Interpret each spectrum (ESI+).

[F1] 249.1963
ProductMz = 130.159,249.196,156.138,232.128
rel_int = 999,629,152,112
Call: C15H25N2O+; most likely C15H24N2O as [M+H]+. No structure assigned. Likely class: Benzene and substituted derivatives. RT 11.2 min.
Fragment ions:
  m/z 130.159 C8H20N+
  m/z 156.138 C9H18NO+ (C6H7N lost)
  m/z 249.196 precursor
Structure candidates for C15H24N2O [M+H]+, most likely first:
  1,1-dibutyl-3-phenylurea, CCCCN(CCCC)C(=O)Nc1ccccc1: 46%
  CC(C)CN(CC(C)C)C(=O)Nc1ccccc1: 11%
  something else: 43%

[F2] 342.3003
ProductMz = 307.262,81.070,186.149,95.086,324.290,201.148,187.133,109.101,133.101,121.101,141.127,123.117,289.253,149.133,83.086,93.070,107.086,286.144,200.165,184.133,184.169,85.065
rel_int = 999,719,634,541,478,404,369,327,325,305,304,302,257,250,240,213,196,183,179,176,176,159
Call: Ion formula C20H40NO3+; adduct and structure open. RT 11.4 min.
Fragment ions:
  m/z 81.070 C6H9+
  m/z 83.086 C6H11+
  m/z 85.065 C5H9O+
  m/z 93.070 C7H9+
  m/z 95.086 C7H11+
  m/z 107.086 C8H11+
  m/z 109.101 C8H13+
  m/z 121.101 C9H13+
  m/z 123.117 C9H15+
  m/z 133.101 C10H13+
  m/z 141.127 C9H17O+
  m/z 149.133 C11H17+
  m/z 184.133 C10H18NO2+
  m/z 184.169 C11H22NO+
  m/z 186.149 C10H20NO2+
  m/z 187.133 C10H19O3+
  m/z 200.165 C11H22NO2+
  m/z 201.148 C11H21O3+
  m/z 289.253 C20H33O+ (2 H2O + NH3 lost)
  m/z 307.262 C20H35O2+ (H2O + NH3 lost)
  m/z 324.290 C20H38NO2+ (H2O lost)

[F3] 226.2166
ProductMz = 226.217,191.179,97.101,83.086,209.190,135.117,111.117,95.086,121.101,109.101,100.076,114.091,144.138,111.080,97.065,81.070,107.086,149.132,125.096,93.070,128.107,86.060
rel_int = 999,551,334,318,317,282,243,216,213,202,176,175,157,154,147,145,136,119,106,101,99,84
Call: Best ion formula, uncertain: C14H28NO+. RT 11.3 min.
Fragment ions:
  m/z 81.070 C6H9+
  m/z 83.086 C6H11+
  m/z 86.060 C4H8NO+
  m/z 93.070 C7H9+
  m/z 95.086 C7H11+
  m/z 97.065 C6H9O+
  m/z 97.101 C7H13+
  m/z 100.076 C5H10NO+
  m/z 107.086 C8H11+
  m/z 109.101 C8H13+
  m/z 111.080 C7H11O+
  m/z 111.117 C8H15+
  m/z 114.091 C6H12NO+
  m/z 121.101 C9H13+
  m/z 125.096 C8H13O+
  m/z 128.107 C7H14NO+ (C7H14 lost)
  m/z 144.138 C8H18NO+ (C6H10 lost)
  m/z 149.132 C11H17+ (C3H11NO lost)
  m/z 191.179 C14H23+ (H2O + NH3 lost)
  m/z 209.190 C14H25O+ (NH3 lost)
  m/z 226.217 precursor

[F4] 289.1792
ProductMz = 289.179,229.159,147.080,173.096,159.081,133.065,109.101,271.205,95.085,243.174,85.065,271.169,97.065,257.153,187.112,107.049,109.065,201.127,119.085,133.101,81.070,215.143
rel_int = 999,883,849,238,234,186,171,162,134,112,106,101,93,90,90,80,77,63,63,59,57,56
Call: Ion formula C18H25O3+; adduct and structure open. RT 11.0 min.
Fragment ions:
  m/z 81.070 C6H9+
  m/z 85.065 C5H9O+
  m/z 95.085 C7H11+
  m/z 97.065 C6H9O+
  m/z 107.049 C7H7O+
  m/z 109.065 C7H9O+
  m/z 109.101 C8H13+
  m/z 119.085 C9H11+
  m/z 133.065 C9H9O+
  m/z 133.101 C10H13+
  m/z 147.080 C10H11O+
  m/z 159.081 C11H11O+
  m/z 173.096 C12H13O+
  m/z 187.112 C13H15O+
  m/z 201.127 C14H17O+ (C4H8O2 lost)
  m/z 215.143 C15H19O+ (C3H6O2 lost)
  m/z 229.159 C16H21O+ (C2H4O2 lost)
  m/z 243.174 C17H23O+ (CH2O2 lost)
  m/z 257.153 C17H21O2+ (CH4O lost)
  m/z 271.169 C18H23O2+ (H2O lost)
  m/z 289.179 precursor

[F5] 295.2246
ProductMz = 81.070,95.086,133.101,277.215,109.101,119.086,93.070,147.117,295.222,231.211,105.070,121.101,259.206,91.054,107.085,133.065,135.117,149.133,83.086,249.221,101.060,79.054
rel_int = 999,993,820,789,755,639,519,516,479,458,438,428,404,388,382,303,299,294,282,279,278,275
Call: Best ion formula, uncertain: C18H31O3+. RT 10.9 min.
Fragment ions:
  m/z 79.054 C6H7+
  m/z 81.070 C6H9+
  m/z 83.086 C6H11+
  m/z 91.054 C7H7+
  m/z 93.070 C7H9+
  m/z 95.086 C7H11+
  m/z 101.060 C5H9O2+
  m/z 105.070 C8H9+
  m/z 107.085 C8H11+
  m/z 109.101 C8H13+
  m/z 119.086 C9H11+
  m/z 121.101 C9H13+
  m/z 133.065 C9H9O+
  m/z 133.101 C10H13+
  m/z 135.117 C10H15+
  m/z 147.117 C11H15+
  m/z 149.133 C11H17+
  m/z 231.211 C17H27+ (CH2O2 + H2O lost)
  m/z 249.221 C17H29O+ (CH2O2 lost)
  m/z 259.206 C18H27O+ (2 H2O lost)
  m/z 277.215 C18H29O2+ (H2O lost)

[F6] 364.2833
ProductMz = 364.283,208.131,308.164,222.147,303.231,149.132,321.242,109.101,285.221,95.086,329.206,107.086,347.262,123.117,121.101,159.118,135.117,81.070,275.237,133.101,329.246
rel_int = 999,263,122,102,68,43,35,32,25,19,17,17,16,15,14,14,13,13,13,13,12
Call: Ion formula C20H39NNaO3+; adduct and structure open. Another ion of the same compound would help confirm this. RT 11.4 min.
Fragment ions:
  m/z 81.070 C6H9+
  m/z 95.086 C7H11+
  m/z 107.086 C8H11+
  m/z 109.101 C8H13+
  m/z 121.101 C9H13+
  m/z 123.117 C9H15+
  m/z 133.101 C10H13+
  m/z 135.117 C10H15+
  m/z 149.132 C11H17+
  m/z 159.118 C12H15+
  m/z 208.131 C10H19NNaO2+
  m/z 222.147 C11H21NNaO2+
  m/z 275.237 C19H31O+ (CH8NNaO2 lost)
  m/z 303.231 C18H32NaO2+ (C2H7NO lost)
  m/z 364.283 precursor

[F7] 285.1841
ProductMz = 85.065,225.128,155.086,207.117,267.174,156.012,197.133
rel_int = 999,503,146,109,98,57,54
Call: Ion formula C19H25O2+; adduct and structure open. RT 11.1 min.
Fragment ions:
  m/z 85.065 C5H9O+
  m/z 155.086 C12H11+
  m/z 197.133 C15H17+ (C4H8O2 lost)
  m/z 207.117 C16H15+ (C3H10O2 lost)
  m/z 225.128 C16H17O+ (C3H8O lost)
  m/z 267.174 C19H23O+ (H2O lost)

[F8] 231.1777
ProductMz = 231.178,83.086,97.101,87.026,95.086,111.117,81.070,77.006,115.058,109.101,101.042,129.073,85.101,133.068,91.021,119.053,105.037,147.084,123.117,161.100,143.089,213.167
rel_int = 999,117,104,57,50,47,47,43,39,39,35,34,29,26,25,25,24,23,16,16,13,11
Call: C13H27OS+; most likely C13H26OS as [M+H]+. No structure assigned. RT 11.4 min.
Fragment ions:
  m/z 77.006 C2H5OS+
  m/z 81.070 C6H9+
  m/z 83.086 C6H11+
  m/z 85.101 C6H13+
  m/z 87.026 C4H7S+
  m/z 91.021 C3H7OS+
  m/z 95.086 C7H11+
  m/z 97.101 C7H13+
  m/z 101.042 C5H9S+
  m/z 105.037 C4H9OS+
  m/z 109.101 C8H13+
  m/z 111.117 C8H15+
  m/z 115.058 C6H11S+
  m/z 119.053 C5H11OS+
  m/z 123.117 C9H15+
  m/z 129.073 C7H13S+
  m/z 133.068 C6H13OS+ (C7H14 lost)
  m/z 143.089 C8H15S+ (C5H12O lost)
  m/z 147.084 C7H15OS+ (C6H12 lost)
  m/z 161.100 C8H17OS+ (C5H10 lost)
  m/z 213.167 C13H25S+ (H2O lost)
  m/z 231.178 precursor

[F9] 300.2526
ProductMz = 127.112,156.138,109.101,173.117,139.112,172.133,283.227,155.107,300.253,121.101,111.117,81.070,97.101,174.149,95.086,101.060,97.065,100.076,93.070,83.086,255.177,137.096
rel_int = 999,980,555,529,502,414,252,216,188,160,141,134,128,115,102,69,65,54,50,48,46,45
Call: Ion formula C17H34NO3+; adduct and structure open. RT 11.3 min.
Fragment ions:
  m/z 81.070 C6H9+
  m/z 83.086 C6H11+
  m/z 93.070 C7H9+
  m/z 95.086 C7H11+
  m/z 97.065 C6H9O+
  m/z 97.101 C7H13+
  m/z 100.076 C5H10NO+
  m/z 101.060 C5H9O2+
  m/z 109.101 C8H13+
  m/z 111.117 C8H15+
  m/z 121.101 C9H13+
  m/z 127.112 C8H15O+
  m/z 137.096 C9H13O+
  m/z 139.112 C9H15O+
  m/z 155.107 C9H15O2+
  m/z 156.138 C9H18NO+
  m/z 172.133 C9H18NO2+
  m/z 173.117 C9H17O3+
  m/z 174.149 C9H20NO2+
  m/z 283.227 C17H31O3+ (NH3 lost)
  m/z 300.253 precursor

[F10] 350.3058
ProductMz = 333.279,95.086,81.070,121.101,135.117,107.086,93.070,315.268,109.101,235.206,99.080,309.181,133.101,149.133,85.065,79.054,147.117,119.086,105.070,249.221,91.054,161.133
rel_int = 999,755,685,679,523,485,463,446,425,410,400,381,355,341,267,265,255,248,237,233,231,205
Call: Ion formula C22H40NO2+; adduct and structure open. RT 11.4 min.
Fragment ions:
  m/z 79.054 C6H7+
  m/z 81.070 C6H9+
  m/z 85.065 C5H9O+
  m/z 91.054 C7H7+
  m/z 93.070 C7H9+
  m/z 95.086 C7H11+
  m/z 99.080 C6H11O+
  m/z 105.070 C8H9+
  m/z 107.086 C8H11+
  m/z 109.101 C8H13+
  m/z 119.086 C9H11+
  m/z 121.101 C9H13+
  m/z 133.101 C10H13+
  m/z 135.117 C10H15+
  m/z 147.117 C11H15+
  m/z 149.133 C11H17+
  m/z 161.133 C12H17+
  m/z 235.206 C16H27O+
  m/z 249.221 C17H29O+
  m/z 315.268 C22H35O+ (H2O + NH3 lost)
  m/z 333.279 C22H37O2+ (NH3 lost)

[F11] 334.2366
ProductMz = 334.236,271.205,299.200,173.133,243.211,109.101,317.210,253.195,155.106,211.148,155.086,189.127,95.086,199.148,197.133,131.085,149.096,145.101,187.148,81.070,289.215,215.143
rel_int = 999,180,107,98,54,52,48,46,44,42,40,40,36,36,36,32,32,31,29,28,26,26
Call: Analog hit: parthenolide | C=C1C(=O)OC2C1CCC(C)=CCCC1(C)OC21 | [M+NH4]+ | delta +68.0626 | +C5H8. That gives C20H28O3 ([M+NH4]+). The formula is firmer than the structure. RT 11.3 min.
Fragment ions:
  m/z 81.070 C6H9+
  m/z 95.086 C7H11+
  m/z 109.101 C8H13+
  m/z 131.085 C10H11+
  m/z 145.101 C11H13+
  m/z 155.086 C12H11+
  m/z 173.133 C13H17+
  m/z 187.148 C14H19+
  m/z 189.127 C13H17O+
  m/z 199.148 C15H19+
  m/z 215.143 C15H19O+
  m/z 243.211 C18H27+ (C2H5NO3 lost)
  m/z 253.195 C19H25+ (CH7NO3 lost)
  m/z 271.205 C19H27O+ (CH5NO2 lost)
  m/z 299.200 C20H27O2+ (H2O + NH3 lost)
  m/z 317.210 C20H29O3+ (NH3 lost)
  m/z 334.236 precursor

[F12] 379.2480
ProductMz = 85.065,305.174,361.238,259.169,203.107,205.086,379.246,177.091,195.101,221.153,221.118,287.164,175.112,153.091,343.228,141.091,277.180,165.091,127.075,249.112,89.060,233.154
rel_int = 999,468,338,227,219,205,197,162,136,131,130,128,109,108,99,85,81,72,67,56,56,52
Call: Ion formula C22H35O5+; adduct and structure open. RT 11.2 min.
Fragment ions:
  m/z 85.065 C5H9O+
  m/z 127.075 C7H11O2+
  m/z 141.091 C8H13O2+
  m/z 153.091 C9H13O2+
  m/z 165.091 C10H13O2+
  m/z 175.112 C12H15O+
  m/z 177.091 C11H13O2+
  m/z 195.101 C11H15O3+
  m/z 203.107 C13H15O2+
  m/z 205.086 C12H13O3+
  m/z 221.118 C13H17O3+
  m/z 221.153 C14H21O2+
  m/z 233.154 C15H21O2+
  m/z 249.112 C14H17O4+
  m/z 259.169 C17H23O2+
  m/z 277.180 C17H25O3+
  m/z 305.174 C18H25O4+ (C4H10O lost)
  m/z 343.228 C22H31O3+ (2 H2O lost)
  m/z 361.238 C22H33O4+ (H2O lost)
  m/z 379.246 precursor

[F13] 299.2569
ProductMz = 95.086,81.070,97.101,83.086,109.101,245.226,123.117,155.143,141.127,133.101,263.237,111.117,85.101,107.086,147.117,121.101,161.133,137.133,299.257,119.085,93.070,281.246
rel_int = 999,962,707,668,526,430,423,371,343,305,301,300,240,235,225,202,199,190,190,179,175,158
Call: Level 3: related to FA 18:2, with +H2O (+18.0106 Da). That gives C18H35O3+. Most simply water added: a hydrated form, or a less dehydrated ion of the same compound, position undetermined. The scaffold is a hypothesis. RT 11.3 min.
Fragment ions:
  m/z 81.070 C6H9+
  m/z 83.086 C6H11+
  m/z 85.101 C6H13+
  m/z 93.070 C7H9+
  m/z 95.086 C7H11+
  m/z 97.101 C7H13+
  m/z 107.086 C8H11+
  m/z 109.101 C8H13+
  m/z 111.117 C8H15+
  m/z 119.085 C9H11+
  m/z 121.101 C9H13+
  m/z 123.117 C9H15+
  m/z 133.101 C10H13+
  m/z 137.133 C10H17+
  m/z 141.127 C9H17O+
  m/z 147.117 C11H15+
  m/z 155.143 C10H19O+
  m/z 161.133 C12H17+
  m/z 245.226 C18H29+ (3 H2O lost)
  m/z 263.237 C18H31O+ (2 H2O lost)
  m/z 281.246 C18H33O2+ (H2O lost)
  m/z 299.257 precursor

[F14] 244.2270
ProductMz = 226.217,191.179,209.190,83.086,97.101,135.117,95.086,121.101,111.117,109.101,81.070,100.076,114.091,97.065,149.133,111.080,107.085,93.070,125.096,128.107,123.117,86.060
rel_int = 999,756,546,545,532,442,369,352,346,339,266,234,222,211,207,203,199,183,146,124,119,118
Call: Ion formula C14H30NO2+; adduct and structure open. RT 11.3 min.
Fragment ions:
  m/z 81.070 C6H9+
  m/z 83.086 C6H11+
  m/z 86.060 C4H8NO+
  m/z 93.070 C7H9+
  m/z 95.086 C7H11+
  m/z 97.065 C6H9O+
  m/z 97.101 C7H13+
  m/z 100.076 C5H10NO+
  m/z 107.085 C8H11+
  m/z 109.101 C8H13+
  m/z 111.080 C7H11O+
  m/z 111.117 C8H15+
  m/z 114.091 C6H12NO+
  m/z 121.101 C9H13+
  m/z 123.117 C9H15+
  m/z 125.096 C8H13O+
  m/z 128.107 C7H14NO+
  m/z 149.133 C11H17+ (C3H13NO2 lost)
  m/z 191.179 C14H23+ (2 H2O + NH3 lost)
  m/z 209.190 C14H25O+ (H2O + NH3 lost)
  m/z 226.217 C14H28NO+ (H2O lost)

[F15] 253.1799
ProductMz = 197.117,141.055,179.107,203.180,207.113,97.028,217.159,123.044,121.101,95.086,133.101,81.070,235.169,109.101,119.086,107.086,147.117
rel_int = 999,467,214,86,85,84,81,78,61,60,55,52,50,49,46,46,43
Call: C15H25O3+; most likely C15H24O3 as [M+H]+. No structure assigned. RT 11.0 min.
Fragment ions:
  m/z 81.070 C6H9+
  m/z 95.086 C7H11+
  m/z 97.028 C5H5O2+
  m/z 107.086 C8H11+
  m/z 109.101 C8H13+
  m/z 119.086 C9H11+
  m/z 121.101 C9H13+
  m/z 123.044 C7H7O2+
  m/z 133.101 C10H13+
  m/z 141.055 C7H9O3+
  m/z 147.117 C11H15+
  m/z 179.107 C11H15O2+ (C4H10O lost)
  m/z 197.117 C11H17O3+ (C4H8 lost)
  m/z 217.159 C15H21O+ (2 H2O lost)
  m/z 235.169 C15H23O2+ (H2O lost)

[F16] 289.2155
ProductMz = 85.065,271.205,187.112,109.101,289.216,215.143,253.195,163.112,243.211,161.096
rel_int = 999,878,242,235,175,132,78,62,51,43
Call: Ion formula C19H29O2+; adduct and structure open. RT 11.1 min.
Fragment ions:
  m/z 85.065 C5H9O+
  m/z 109.101 C8H13+
  m/z 161.096 C11H13O+
  m/z 163.112 C11H15O+
  m/z 187.112 C13H15O+
  m/z 215.143 C15H19O+ (C4H10O lost)
  m/z 243.211 C18H27+ (CH2O2 lost)
  m/z 253.195 C19H25+ (2 H2O lost)
  m/z 271.205 C19H27O+ (H2O lost)
  m/z 289.216 precursor

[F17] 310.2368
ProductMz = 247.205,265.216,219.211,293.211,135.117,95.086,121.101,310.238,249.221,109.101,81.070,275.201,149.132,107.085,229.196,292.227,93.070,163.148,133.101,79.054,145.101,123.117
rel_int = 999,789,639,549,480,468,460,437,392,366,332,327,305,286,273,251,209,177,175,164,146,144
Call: Formula only (level 4): ion C18H32NO3+; adduct uncertain. RT 11.0 min.
Fragment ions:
  m/z 79.054 C6H7+
  m/z 81.070 C6H9+
  m/z 93.070 C7H9+
  m/z 95.086 C7H11+
  m/z 107.085 C8H11+
  m/z 109.101 C8H13+
  m/z 121.101 C9H13+
  m/z 123.117 C9H15+
  m/z 133.101 C10H13+
  m/z 135.117 C10H15+
  m/z 145.101 C11H13+
  m/z 149.132 C11H17+
  m/z 163.148 C12H19+
  m/z 219.211 C16H27+ (C2H5NO3 lost)
  m/z 229.196 C17H25+ (CH7NO3 lost)
  m/z 247.205 C17H27O+ (CH5NO2 lost)
  m/z 249.221 C17H29O+ (CH3NO2 lost)
  m/z 265.216 C17H29O2+ (CH3NO lost)
  m/z 275.201 C18H27O2+ (H2O + NH3 lost)
  m/z 292.227 C18H30NO2+ (H2O lost)
  m/z 293.211 C18H29O3+ (NH3 lost)
  m/z 310.238 precursor

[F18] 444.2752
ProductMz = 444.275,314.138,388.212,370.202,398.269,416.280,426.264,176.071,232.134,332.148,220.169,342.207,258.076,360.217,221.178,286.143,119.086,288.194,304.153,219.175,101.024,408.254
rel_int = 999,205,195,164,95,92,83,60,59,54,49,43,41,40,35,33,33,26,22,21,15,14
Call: Ion formula C26H38NO5+; adduct and structure open. Likely class: Benzene and substituted derivatives. RT 11.3 min.
Fragment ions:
  m/z 101.024 C4H5O3+
  m/z 119.086 C9H11+
  m/z 176.071 C10H10NO2+
  m/z 219.175 C15H23O+
  m/z 220.169 C14H22NO+
  m/z 221.178 C14H23NO+•
  m/z 232.134 C14H18NO2+
  m/z 258.076 C14H12NO4+
  m/z 286.143 C17H20NO3+
  m/z 288.194 C18H26NO2+
  m/z 304.153 C17H22NO4+
  m/z 314.138 C18H20NO4+
  m/z 332.148 C18H22NO5+
  m/z 342.207 C21H28NO3+
  m/z 360.217 C21H30NO4+ (C5H8O lost)
  m/z 370.202 C22H28NO4+ (C4H10O lost)
  m/z 388.212 C22H30NO5+ (C4H8 lost)
  m/z 398.269 C25H36NO3+ (CH2O2 lost)
  m/z 408.254 C26H34NO3+ (2 H2O lost)
  m/z 416.280 C25H38NO4+ (CO lost)
  m/z 426.264 C26H36NO4+ (H2O lost)
  m/z 444.275 precursor

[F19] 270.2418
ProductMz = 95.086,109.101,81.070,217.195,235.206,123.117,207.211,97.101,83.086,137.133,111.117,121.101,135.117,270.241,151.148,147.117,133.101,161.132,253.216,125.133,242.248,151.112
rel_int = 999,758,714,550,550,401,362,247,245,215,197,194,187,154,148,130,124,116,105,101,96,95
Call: Ion formula C16H32NO2+; adduct and structure open. RT 11.4 min.
Fragment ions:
  m/z 81.070 C6H9+
  m/z 83.086 C6H11+
  m/z 95.086 C7H11+
  m/z 97.101 C7H13+
  m/z 109.101 C8H13+
  m/z 111.117 C8H15+
  m/z 121.101 C9H13+
  m/z 123.117 C9H15+
  m/z 125.133 C9H17+
  m/z 133.101 C10H13+
  m/z 135.117 C10H15+
  m/z 137.133 C10H17+
  m/z 147.117 C11H15+
  m/z 151.148 C11H19+
  m/z 207.211 C15H27+ (CH5NO2 lost)
  m/z 217.195 C16H25+ (2 H2O + NH3 lost)
  m/z 235.206 C16H27O+ (H2O + NH3 lost)
  m/z 242.248 C15H32NO+ (CO lost)
  m/z 253.216 C16H29O2+ (NH3 lost)
  m/z 270.241 precursor

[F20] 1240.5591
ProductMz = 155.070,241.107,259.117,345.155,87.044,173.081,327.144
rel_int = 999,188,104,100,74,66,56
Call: C56H90NO29+; most likely C56H86O29 as [M+NH4]+. No structure assigned. Likely class: Carboxylic acids and derivatives. RT 11.2 min.
Fragment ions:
  m/z 87.044 C4H7O2+
  m/z 155.070 C8H11O3+
  m/z 173.081 C8H13O4+
  m/z 241.107 C12H17O5+
  m/z 259.117 C12H19O6+
  m/z 327.144 C16H23O7+
  m/z 345.155 C16H25O8+
Structure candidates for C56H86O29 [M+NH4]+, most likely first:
  CC(O)CC(=O)OC(C)CC(=O)OC(C)CC(=O)OC(C)CC(=O)OC(C)CC(=O)OC(C)CC(=O)OC(C)CC(=O)OC(C)CC(=O)OC(C)CC(=O)OC(C)CC(=O)OC(C)CC(=O)OC(C)CC(=O)OC(C)CC(=O)OC(C)CC(=O)O (in silico): 21%
  something else: 79%

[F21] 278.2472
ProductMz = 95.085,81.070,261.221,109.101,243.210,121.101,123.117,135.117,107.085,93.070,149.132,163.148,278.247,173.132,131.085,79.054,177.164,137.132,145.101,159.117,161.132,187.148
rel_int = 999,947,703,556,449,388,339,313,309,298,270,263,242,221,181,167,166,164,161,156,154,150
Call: Ion formula C18H32NO+; adduct and structure open. RT 11.0 min.
Fragment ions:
  m/z 79.054 C6H7+
  m/z 81.070 C6H9+
  m/z 93.070 C7H9+
  m/z 95.085 C7H11+
  m/z 107.085 C8H11+
  m/z 109.101 C8H13+
  m/z 121.101 C9H13+
  m/z 123.117 C9H15+
  m/z 131.085 C10H11+
  m/z 135.117 C10H15+
  m/z 137.132 C10H17+
  m/z 145.101 C11H13+
  m/z 149.132 C11H17+
  m/z 161.132 C12H17+
  m/z 163.148 C12H19+
  m/z 177.164 C13H21+
  m/z 243.210 C18H27+ (H2O + NH3 lost)
  m/z 261.221 C18H29O+ (NH3 lost)
  m/z 278.247 precursor

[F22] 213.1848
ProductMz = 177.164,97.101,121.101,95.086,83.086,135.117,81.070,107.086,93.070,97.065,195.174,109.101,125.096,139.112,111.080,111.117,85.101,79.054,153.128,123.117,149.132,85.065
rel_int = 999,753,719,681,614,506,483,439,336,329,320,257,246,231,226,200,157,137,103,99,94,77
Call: Level 2: delta-Tridecalactone | C13H24O2 | [M+H]+ | C(CC)CCCCCC1CCCC(=O)O1. (Organoheterocyclic compounds > Lactones). RT 11.0 min.
Fragment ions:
  m/z 81.070 C6H9+
  m/z 83.086 C6H11+
  m/z 85.101 C6H13+
  m/z 93.070 C7H9+
  m/z 95.086 C7H11+
  m/z 97.101 C7H13+
  m/z 107.086 C8H11+
  m/z 109.101 C8H13+
  m/z 111.117 C8H15+
  m/z 123.117 C9H15+ (C4H10O2 lost)
  m/z 125.096 C8H13O+ (C5H12O lost)
  m/z 135.117 C10H15+ (C3H10O2 lost)
  m/z 139.112 C9H15O+ (C4H10O lost)
  m/z 149.132 C11H17+ (C2H8O2 lost)
  m/z 153.128 C10H17O+ (C3H8O lost)
  m/z 177.164 C13H21+ (2 H2O lost)
  m/z 195.174 C13H23O+ (H2O lost)

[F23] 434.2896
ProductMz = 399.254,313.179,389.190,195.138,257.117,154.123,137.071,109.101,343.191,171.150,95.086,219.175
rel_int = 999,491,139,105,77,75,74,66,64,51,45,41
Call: C25H40NO5+; most likely C25H36O5 as [M+NH4]+. No structure assigned. RT 11.3 min.
Fragment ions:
  m/z 95.086 C7H11+
  m/z 109.101 C8H13+
  m/z 154.123 C9H16NO+
  m/z 195.138 C12H19O2+
  m/z 219.175 C15H23O+
  m/z 399.254 C25H35O4+ (H2O + NH3 lost)

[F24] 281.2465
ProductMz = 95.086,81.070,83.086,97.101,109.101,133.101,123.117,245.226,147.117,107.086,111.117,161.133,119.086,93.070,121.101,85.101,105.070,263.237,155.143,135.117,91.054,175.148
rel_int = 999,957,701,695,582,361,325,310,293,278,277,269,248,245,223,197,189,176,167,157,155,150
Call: Ion formula C18H33O2+; adduct and structure open. Likely class: Fatty Acyls. RT 11.3 min.
Fragment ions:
  m/z 81.070 C6H9+
  m/z 83.086 C6H11+
  m/z 85.101 C6H13+
  m/z 91.054 C7H7+
  m/z 93.070 C7H9+
  m/z 95.086 C7H11+
  m/z 97.101 C7H13+
  m/z 105.070 C8H9+
  m/z 107.086 C8H11+
  m/z 109.101 C8H13+
  m/z 111.117 C8H15+
  m/z 119.086 C9H11+
  m/z 121.101 C9H13+
  m/z 123.117 C9H15+
  m/z 133.101 C10H13+
  m/z 135.117 C10H15+
  m/z 147.117 C11H15+
  m/z 155.143 C10H19O+
  m/z 245.226 C18H29+ (2 H2O lost)
  m/z 263.237 C18H31O+ (H2O lost)

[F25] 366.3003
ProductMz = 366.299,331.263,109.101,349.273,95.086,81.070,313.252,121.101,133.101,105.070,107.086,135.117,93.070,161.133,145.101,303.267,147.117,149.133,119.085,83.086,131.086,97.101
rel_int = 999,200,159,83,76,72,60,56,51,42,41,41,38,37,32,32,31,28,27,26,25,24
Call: Ion formula C22H40NO3+; adduct and structure open. RT 11.1 min.
Fragment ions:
  m/z 81.070 C6H9+
  m/z 83.086 C6H11+
  m/z 93.070 C7H9+
  m/z 95.086 C7H11+
  m/z 97.101 C7H13+
  m/z 105.070 C8H9+
  m/z 107.086 C8H11+
  m/z 109.101 C8H13+
  m/z 119.085 C9H11+
  m/z 121.101 C9H13+
  m/z 131.086 C10H11+
  m/z 133.101 C10H13+
  m/z 135.117 C10H15+
  m/z 145.101 C11H13+
  m/z 147.117 C11H15+
  m/z 149.133 C11H17+
  m/z 161.133 C12H17+
  m/z 303.267 C21H35O+ (CH5NO2 lost)
  m/z 313.252 C22H33O+ (2 H2O + NH3 lost)
  m/z 331.263 C22H35O2+ (H2O + NH3 lost)
  m/z 349.273 C22H37O3+ (NH3 lost)
  m/z 366.299 precursor
